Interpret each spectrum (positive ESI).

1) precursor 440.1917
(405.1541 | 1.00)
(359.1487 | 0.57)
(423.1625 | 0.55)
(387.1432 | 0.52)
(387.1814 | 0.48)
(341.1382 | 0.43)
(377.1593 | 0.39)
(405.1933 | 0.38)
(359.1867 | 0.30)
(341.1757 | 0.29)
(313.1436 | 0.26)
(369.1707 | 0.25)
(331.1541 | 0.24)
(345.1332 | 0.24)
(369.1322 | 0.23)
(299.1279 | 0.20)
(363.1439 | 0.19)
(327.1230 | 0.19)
Ion C21H30NO9+, likely [M+NH4]+ of C21H26O9; structure open. RT = 324 s.
Peak formulas, by exact mass: 299.1279 C18H19O4+; 313.1436 C19H21O4+; 327.1230 C19H19O5+; 331.1541 C19H23O5+; 341.1382 C20H21O5+ (loss of CH9NO4); 345.1332 C19H21O6+ (loss of C2H9NO3); 359.1487 C20H23O6+ (loss of CH7NO3); 363.1439 C19H23O7+ (loss of C2H7NO2); 377.1593 C20H25O7+ (loss of CH5NO2); 387.1432 C21H23O7+ (loss of 2 H2O + NH3); 405.1541 C21H25O8+ (loss of H2O + NH3)

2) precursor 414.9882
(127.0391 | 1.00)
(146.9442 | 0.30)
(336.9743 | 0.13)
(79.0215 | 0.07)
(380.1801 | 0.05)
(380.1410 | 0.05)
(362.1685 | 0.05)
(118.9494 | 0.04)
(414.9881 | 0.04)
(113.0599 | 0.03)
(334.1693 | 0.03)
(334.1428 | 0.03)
Unknown. RT = 324 s

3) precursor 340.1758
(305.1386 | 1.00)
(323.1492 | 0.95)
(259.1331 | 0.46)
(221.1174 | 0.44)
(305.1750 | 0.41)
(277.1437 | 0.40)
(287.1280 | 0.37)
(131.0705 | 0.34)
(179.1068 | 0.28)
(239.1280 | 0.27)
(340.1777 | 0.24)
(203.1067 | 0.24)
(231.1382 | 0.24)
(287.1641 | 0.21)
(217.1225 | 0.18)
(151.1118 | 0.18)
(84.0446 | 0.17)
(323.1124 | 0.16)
Ion formula C17H26NO6+; adduct and structure open. RT = 325 s.
Peak formulas, by exact mass: 84.0446 C4H6NO+; 131.0705 C6H11O3+; 151.1118 C10H15O+; 179.1068 C11H15O2+; 203.1067 C13H15O2+; 217.1225 C14H17O2+; 221.1174 C13H17O3+; 231.1382 C15H19O2+; 239.1280 C13H19O4+; 259.1331 C16H19O3+ (loss of CH7NO3); 277.1437 C16H21O4+ (loss of CH5NO2); 287.1280 C17H19O4+ (loss of 2 H2O + NH3); 305.1386 C17H21O5+ (loss of H2O + NH3); 323.1492 C17H23O6+ (loss of NH3); 340.1777 precursor

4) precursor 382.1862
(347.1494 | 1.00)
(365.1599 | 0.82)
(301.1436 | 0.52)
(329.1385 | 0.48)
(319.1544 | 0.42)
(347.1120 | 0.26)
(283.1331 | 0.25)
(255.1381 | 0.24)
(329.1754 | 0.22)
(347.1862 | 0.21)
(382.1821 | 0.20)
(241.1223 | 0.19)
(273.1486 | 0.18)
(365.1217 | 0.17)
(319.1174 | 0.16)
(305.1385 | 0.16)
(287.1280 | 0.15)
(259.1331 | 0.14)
Ion C19H28NO7+, likely [M+NH4]+ of C19H24O7; structure open. RT = 325 s.
Peak formulas, by exact mass: 241.1223 C16H17O2+; 255.1381 C17H19O2+; 259.1331 C16H19O3+; 273.1486 C17H21O3+; 283.1331 C18H19O3+ (loss of CH9NO4); 287.1280 C17H19O4+ (loss of C2H9NO3); 301.1436 C18H21O4+ (loss of CH7NO3); 305.1385 C17H21O5+ (loss of C2H7NO2); 319.1174 C17H19O6+ (loss of C2H9NO); 319.1544 C18H23O5+ (loss of CH5NO2); 329.1385 C19H21O5+ (loss of 2 H2O + NH3); 347.1494 C19H23O6+ (loss of H2O + NH3); 365.1599 C19H25O7+ (loss of NH3); 382.1821 precursor

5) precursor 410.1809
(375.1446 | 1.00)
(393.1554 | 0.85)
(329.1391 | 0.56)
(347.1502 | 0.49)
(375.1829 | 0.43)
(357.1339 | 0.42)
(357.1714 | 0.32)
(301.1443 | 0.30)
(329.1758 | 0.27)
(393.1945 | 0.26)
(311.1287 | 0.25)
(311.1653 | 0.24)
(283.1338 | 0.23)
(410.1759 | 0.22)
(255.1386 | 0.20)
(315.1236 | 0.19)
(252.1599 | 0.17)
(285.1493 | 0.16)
Ion formula C20H28NO8+; adduct and structure open. RT = 326 s.
Peak formulas, by exact mass: 252.1599 C14H22NO3+; 255.1386 C17H19O2+; 283.1338 C18H19O3+; 285.1493 C18H21O3+; 301.1443 C18H21O4+; 311.1287 C19H19O4+ (loss of CH9NO4); 315.1236 C18H19O5+ (loss of C2H9NO3); 329.1391 C19H21O5+ (loss of CH7NO3); 347.1502 C19H23O6+ (loss of CH5NO2); 357.1339 C20H21O6+ (loss of 2 H2O + NH3); 375.1446 C20H23O7+ (loss of H2O + NH3); 393.1554 C20H25O8+ (loss of NH3)

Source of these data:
Source given for the study: Ocean Environmental Samples
Instrument: Q Exactive
Method: Q Exactive LC-MS
Project: 220420 PlumesBlooms EnvMetabOrbi
